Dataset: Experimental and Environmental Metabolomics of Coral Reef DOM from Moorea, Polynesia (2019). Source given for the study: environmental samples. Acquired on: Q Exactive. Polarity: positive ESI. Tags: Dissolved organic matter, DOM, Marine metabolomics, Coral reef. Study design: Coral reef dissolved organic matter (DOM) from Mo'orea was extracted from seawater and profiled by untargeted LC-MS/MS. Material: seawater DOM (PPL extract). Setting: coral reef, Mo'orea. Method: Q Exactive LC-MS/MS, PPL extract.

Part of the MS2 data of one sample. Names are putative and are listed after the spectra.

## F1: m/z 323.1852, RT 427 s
strong (>30%): 121.0647 [C8H9O+] 159.0805 [C11H11O+] 163.0753 [C10H11O2+] 177.0910 [C11H13O2+] 187.0753 195.1015 [C11H15O3+] 205.0859 [C12H13O3+] 209.0808 [C11H13O4+] 237.1122 [C13H17O4+ loss of C5H10O] 241.0627 247.1328 [C15H19O3+ loss of C3H8O2] 259.0732 323.1853 [precursor]
medium (5-30%): 111.0440 [C6H7O2+] 115.0390 [C5H7O3+] 249.1120 [C14H17O4+ loss of C4H10O] 265.1435 [C15H21O4+ loss of C3H6O] 305.1750 [C18H25O4+ loss of H2O]
## F2: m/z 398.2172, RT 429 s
strong (>30%): 89.0598 [C4H9O2+] 99.0441 [C5H7O2+] 317.1749 [C19H25O4+ loss of CH7NO3] 345.1695 [C20H25O5+ loss of 2 H2O + NH3] 363.1804 [C20H27O6+ loss of H2O + NH3] 381.1910 [C20H29O7+ loss of NH3]
medium (5-30%): 87.0442 [C4H7O2+] 131.0703 [C6H11O3+] 133.0860 [C6H13O3+] 257.1538 [C17H21O2+] 271.1692 [C18H23O2+] 285.1487 [C18H21O3+] 299.1642 [C19H23O3+ loss of CH9NO4] 303.1591 [C18H23O4+ loss of C2H9NO3] 327.1593 [C20H23O4+ loss of H9NO3] 335.1480 [C18H23O6+ loss of C2H9NO] 335.1855 [C19H27O5+ loss of CH5NO2] 363.1420
## F3: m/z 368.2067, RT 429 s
strong (>30%): 287.1642 [C18H23O3+ loss of CH7NO3] 333.1696 [C19H25O5+ loss of H2O + NH3] 351.1802 [C19H27O6+ loss of NH3]
medium (5-30%): 101.0597 [C5H9O2+] 241.1591 [C17H21O+] 245.1540 [C16H21O2+] 259.1693 [C17H23O2+] 269.1537 [C18H21O2+ loss of CH9NO4] 273.1487 [C17H21O3+ loss of C2H9NO3] 291.1592 [C17H23O4+ loss of C2H7NO2] 305.1385 [C17H21O5+ loss of C2H9NO] 305.1748 [C18H25O4+ loss of CH5NO2] 315.1591 [C19H23O4+ loss of 2 H2O + NH3] 315.1953 333.1330 333.2050 351.1430 368.2072 [precursor]

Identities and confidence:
F1 (323.1852): The ion is C18H27O5+.
F2 (398.2172): C20H32NO7+; most likely C20H28O7 as [M+NH4]+. No structure assigned.
F3 (368.2067): C19H30NO6+; most likely C19H26O6 as [M+NH4]+. No structure assigned.
